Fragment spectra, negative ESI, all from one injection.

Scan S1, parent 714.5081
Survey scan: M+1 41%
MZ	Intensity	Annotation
140.012	23
196.038	19
253.217	13
255.233	329	C16H31O2-
279.233	999	C18H31O2-
281.248	14
452.278	38
714.507	24	C39H73NO8P- (precursor)
What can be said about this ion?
Level 3: PE 16:0_18:2 | C39H74NO8P | [M-H]-. RT = 11.4 min Energy setting: 30.

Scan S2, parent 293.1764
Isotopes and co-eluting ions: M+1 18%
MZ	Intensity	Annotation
192.115	35
218.094	18
220.147	412	C14H20O2-•
221.154	999	C14H21O2- (C3H4O2 lost)
236.105	608	C13H16O4-•
Best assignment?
Likely formula C17H26O4 ([M-H]-, ion C17H25O4-). Estimated probability 0.98. RT = 11.3 min Energy setting: 30.
Ranked candidates for C17H26O4 [M-H]-: CC(C)(C)C1=CC(O)(CCC(=O)O)C=C(C(C)(C)C)C1=O: 0.36; CCOC(=O)C1=CC(O)(C(C)(C)C)C(=O)C(C(C)(C)C)=C1: 0.04; (3,5-ditert-butyl-4-hydroxyphenyl) 3-hydroxypropanoate, CC(C)(C)c1cc(OC(=O)CCO)cc(C(C)(C)C)c1O: 0.04; not listed: 0.56

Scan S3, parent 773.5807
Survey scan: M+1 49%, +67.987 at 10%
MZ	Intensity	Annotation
78.959	43	O3P-
148.827	12
148.836	19
148.844	12
168.043	224	C4H11NO4P-
279.233	10
713.560	999	C40H78N2O6P- (C2H4O2 lost)
Best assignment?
Fragments are those of a sphingomyelin. Mass fits SM 36:2;O2, C41H81N2O6P, as [M+HCOO]-. RT = 11.4 min Energy setting: 30.

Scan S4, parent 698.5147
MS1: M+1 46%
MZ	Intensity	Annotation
196.038	11
239.237	15
251.202	60	C16H27O2-
253.217	46	C16H29O2-
279.233	999	C18H31O2-
418.273	44	C21H41NO5P-
436.283	81	C21H43NO6P-
698.510	28	C39H73NO7P- (precursor)
Identity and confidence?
Likely formula C39H74NO7P ([M-H]-, ion C39H73NO7P-). Estimated probability 0.99. RT = 11.4 min Energy setting: 30.

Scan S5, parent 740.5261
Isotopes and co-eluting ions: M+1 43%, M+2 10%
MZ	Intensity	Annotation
140.012	35
196.038	23
277.217	235	C18H29O2-
279.233	999	C18H31O2-
281.248	567	C18H33O2-
283.264	91	C18H35O2-
476.278	12
478.294	31
740.523	29	C41H75NO8P- (precursor)
Identity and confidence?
Lipid: PE 18:1_18:2 (C41H76NO8P, [M-H]-). Chain lengths come from the fragments; sn-positions and double-bond positions are open. RT = 11.3 min Energy setting: 30.

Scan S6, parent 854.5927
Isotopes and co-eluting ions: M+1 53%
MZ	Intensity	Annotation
109.006	16
168.043	31
192.040	15
279.233	651	C18H31O2-
283.265	20
284.265	15
297.960	21
305.249	18
307.243	33
307.264	999	C20H35O2-
307.285	25
504.310	52	C25H47NO7P-
794.574	95
808.507	22
Which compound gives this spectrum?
Head-group and chain ions give phosphatidylcholine: PC 18:2_20:2, C46H84NO8P, [M+HCOO]-. RT = 11.3 min Energy setting: 30.

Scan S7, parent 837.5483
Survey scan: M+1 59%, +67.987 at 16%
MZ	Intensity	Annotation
82.026	95
146.023	88
148.811	149
148.821	198
148.830	419
148.840	317
148.849	196
148.868	106
241.012	363	C6H10O8P-
255.232	359	C16H31O2-
283.264	543	C18H35O2-
297.040	108	C16H9O6-
396.073	92
419.257	232
581.308	171	C27H50O11P-
837.549	999	C43H82O13P- (precursor)
Annotation?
Fragments are those of a phosphatidylinositol. Mass fits PI 16:0_18:0, C43H83O13P, as [M-H]-. The spectrum gives chain length, not branching or attachment site. RT = 11.3 min Energy setting: 30.

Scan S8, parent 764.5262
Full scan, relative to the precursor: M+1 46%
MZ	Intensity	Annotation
76.049	134
100.918	125
107.984	121
154.030	134
241.217	844	C15H29O2-
255.233	496	C16H31O2-
257.228	282	C19H29-
283.265	936	C18H35O2-
300.786	137
301.217	999	C20H29O2-
312.709	129
407.039	144
483.706	147
489.122	140
629.180	145
723.684	128
Which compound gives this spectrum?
Lipid PE 38:5 (C43H76NO8P, [M-H]-); chains and positions are not fixed. Estimated probability 0.92. RT = 11.3 min Energy setting: 30.

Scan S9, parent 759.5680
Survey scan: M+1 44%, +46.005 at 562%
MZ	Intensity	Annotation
129.119	32
148.810	48
148.819	93
148.829	139
148.839	117
148.848	69
148.857	46
168.043	209	C4H11NO4P-
236.255	40
244.825	38
351.059	44
378.675	36
502.191	34
559.197	42
699.544	999	C39H76N2O6P- (C2H4O2 lost)
744.294	43
What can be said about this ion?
Fragments are those of a sphingomyelin. Mass fits SM 35:2;O2, C40H79N2O6P, as [M+HCOO]-. Sum composition; the individual chains are not resolved. RT = 11.3 min Energy setting: 30.

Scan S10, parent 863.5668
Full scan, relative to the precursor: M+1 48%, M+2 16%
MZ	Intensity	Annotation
78.959	51	O3P-
83.081	18
95.951	33
95.954	23
140.958	21
152.996	125	C3H6O5P-
160.195	18
162.861	18
223.001	131	C6H8O7P-
241.012	435	C6H10O8P-
279.233	22
281.248	534	C18H33O2-
283.264	583	C18H35O2-
297.038	112	C9H14O9P-
323.903	19
406.654	20
417.241	20
419.256	289
429.788	20
437.269	19
579.293	56	C27H48O11P-
581.310	215	C27H50O11P-
599.321	52	C27H52O12P-
667.797	24
821.086	20
848.556	20
863.565	999	C45H84O13P- (precursor)
What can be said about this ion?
PI 18:0_18:1, C45H85O13P, [M-H]-; phosphatidylinositol by its class-specific fragments. RT = 11.3 min Energy setting: 30.

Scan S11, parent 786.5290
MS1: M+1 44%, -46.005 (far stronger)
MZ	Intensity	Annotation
78.959	104	O3P-
89.024	42	C3H5O3-
129.956	33
147.180	30
152.996	493	C3H6O5P-
255.233	92	C16H31O2-
256.237	48
279.233	438	C18H31O2-
281.249	608	C18H33O2-
282.251	163
283.264	999	C18H35O2-
415.227	75
417.241	67
419.256	391
435.253	57	C21H40O7P-
437.267	182	C21H42O7P-
490.047	38
491.481	35
536.342	35
699.496	188	C39H72O8P- (C3H5NO2 lost)
Identity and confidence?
Fragments are those of a phosphatidylserine. Mass fits PS 36:2, C42H78NO10P, as [M-H]-. Sum composition; the individual chains are not resolved. RT = 11.4 min Energy setting: 30.

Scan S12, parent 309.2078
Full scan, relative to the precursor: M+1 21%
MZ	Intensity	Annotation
83.050	303	C5H7O-
137.097	574	C9H13O-
139.112	202	C9H15O-
148.811	364
148.819	593
148.827	711
148.837	805
148.845	554
148.853	453
148.861	271
152.084	462	C9H12O2-•
155.107	286	C9H15O2-
162.105	270	C11H14O-•
171.102	508	C9H15O3-
209.118	342	C12H17O3-
209.154	692	C13H21O2-
247.207	300	C17H27O- (CH2O3 lost)
265.182	236	C16H25O3- (C2H4O lost)
268.727	190
291.196	999	C18H27O3- (H2O lost)
309.207	284	C18H29O4- (precursor)
What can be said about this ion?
Composition C18H29O4-; not identified further. Likely class: Fatty Acyls. Estimated probability 1.00. RT = 11.3 min Energy setting: 30.

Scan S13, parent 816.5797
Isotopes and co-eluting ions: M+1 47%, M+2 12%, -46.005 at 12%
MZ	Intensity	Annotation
100.115	16
112.985	48
168.043	36
174.882	14
224.069	25
241.293	14
250.293	13
257.228	15
267.233	198	C17H31O2-
269.248	579	C17H33O2-
277.216	17
279.233	999	C18H31O2-
281.248	327	C18H33O2-
282.809	16
301.217	51	C20H29O2-
454.456	15
464.316	19
488.930	18
492.309	18
494.325	34
506.323	21
688.545	17
703.378	17
756.557	118	C42H79NO8P- (C2H4O2 lost)
Identity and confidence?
[M+HCOO]- of PC 35:2, C43H82NO8P (rule-based lipid annotation). Only the total of carbons and double bonds is known. RT = 11.4 min Energy setting: 30.

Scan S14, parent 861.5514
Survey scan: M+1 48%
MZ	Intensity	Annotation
102.956	109
121.981	94
152.995	136	C3H6O5P-
163.836	89
170.045	113
223.001	131	C6H8O7P-
226.228	94
241.012	672	C6H10O8P-
245.013	114
247.975	93
274.948	84
279.232	651	C18H31O2-
281.248	194	C18H33O2-
283.264	733	C18H35O2-
286.881	93
297.038	122	C9H14O9P-
407.703	102
407.733	111
419.257	328
581.309	271	C27H50O11P-
719.776	123
861.548	999	C45H82O13P- (precursor)
What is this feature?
Fragments are those of a phosphatidylinositol. Mass fits PI 18:0_18:2, C45H83O13P, as [M-H]-. Chain lengths come from the fragments; sn-positions and double-bond positions are open. RT = 11.3 min Energy setting: 30.

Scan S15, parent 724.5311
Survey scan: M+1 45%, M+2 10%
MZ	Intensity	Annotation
140.011	13
196.038	11
277.217	11
279.233	999	C18H31O2-
444.288	34
462.299	90	C23H45NO6P-
724.528	24	C41H75NO7P- (precursor)
Best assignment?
Likely formula C41H76NO7P ([M-H]-, ion C41H75NO7P-). Likely class: Glycerophospholipids. Estimated probability 1.00. RT = 11.3 min Energy setting: 30.

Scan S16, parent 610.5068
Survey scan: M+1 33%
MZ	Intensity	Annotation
89.904	30
188.090	28
205.159	40
219.175	66	C15H23O-
281.284	34
295.301	47	C20H39O-
295.895	32
309.314	28
312.291	37
326.307	125	C20H40NO2-
327.290	42	C20H39O3-
340.322	60	C21H42NO2-
352.322	58	C22H42NO2-
523.145	36
534.489	200	C34H64NO3- (C2H4O3 lost)
564.499	999	C35H66NO4- (CH2O2 lost)
What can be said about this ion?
Composition C36H68NO6-; not identified further. Estimated probability 0.91. RT = 11.3 min Energy setting: 30.

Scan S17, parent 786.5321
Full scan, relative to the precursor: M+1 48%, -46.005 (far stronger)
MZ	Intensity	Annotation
78.959	121	O3P-
84.979	20
90.954	20
91.872	20
152.996	444	C3H6O5P-
155.018	23
169.925	26
184.866	26
195.133	24
219.748	26
250.302	25
262.792	23
279.233	420	C18H31O2-
281.249	215	C18H33O2-
283.264	999	C18H35O2-
407.674	41
407.706	46
415.225	76
417.241	71
419.256	390
435.251	31
437.267	192	C21H42O7P-
464.320	26
560.506	31
699.496	171	C39H72O8P- (C3H5NO2 lost)
What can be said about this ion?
phosphatidylserine; PS 36:2; C42H78NO10P; [M-H]-. RT = 11.3 min Energy setting: 30.

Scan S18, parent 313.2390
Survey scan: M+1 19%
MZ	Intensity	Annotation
75.008	133	C2H3O3-
129.092	93	C7H13O2-
132.864	81
171.103	90	C9H15O3-
183.139	248	C11H19O2-
201.113	500	C10H17O4-
249.772	64
255.233	146	C16H31O2- (C2H2O2 lost)
277.217	175	C18H29O2- (2 H2O lost)
277.233	60
280.185	59
295.228	199	C18H31O3- (H2O lost)
313.238	999	C18H33O4- (precursor)
Annotation?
Composition C18H33O4-; not identified further. Likely class: Fatty Acyls. Possibly formed in the source. Estimated probability 1.00. RT = 11.3 min Energy setting: 30.

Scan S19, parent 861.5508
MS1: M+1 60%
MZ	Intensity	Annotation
102.956	168
112.985	224
143.068	109
152.996	165	C3H6O5P-
223.001	159	C6H8O7P-
241.012	603	C6H10O8P-
279.233	977	C18H31O2-
280.236	257
281.248	152	C18H33O2-
283.264	621	C18H35O2-
359.267	104
406.791	138
415.223	113	C21H36O6P-
419.257	252
581.309	193	C27H50O11P-
599.323	118	C27H52O12P-
710.855	122
721.523	115	C42H73O9-
728.643	125
853.070	110
861.549	999	C45H82O13P- (precursor)
What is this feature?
Lipid: PI 18:0_18:2 (C45H83O13P, [M-H]-). Double-bond positions are not determined. RT = 11.4 min Energy setting: 30.

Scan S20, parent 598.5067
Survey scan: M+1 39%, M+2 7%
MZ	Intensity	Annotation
211.169	16
212.202	43	C13H26NO-
242.212	27
281.286	44	C19H37O-
309.280	13
326.306	16
327.290	41	C20H39O3-
334.312	13
352.322	77	C22H42NO2-
368.316	41	C22H42NO3-
370.334	10
406.080	10
504.478	76	C33H62NO2- (C2H6O4 lost)
534.490	35
552.499	999	C34H66NO4- (CH2O2 lost)
Identity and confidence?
Composition C35H68NO6-; not identified further. Estimated probability 0.98. RT = 11.3 min Energy setting: 30.

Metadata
Source: Helicoverpa armigera
Instrument: Thermo Fusion Tribrid Orbitrap
Run details: medium: artificial diet; method: negative mode; material: whole larvae; time: late response (48 h); treatment: artificial diet (control); chromatography: Reversed phase; ACQUITY UPLC HSS T3 (100 x 2.1mm,1.8um)
Study: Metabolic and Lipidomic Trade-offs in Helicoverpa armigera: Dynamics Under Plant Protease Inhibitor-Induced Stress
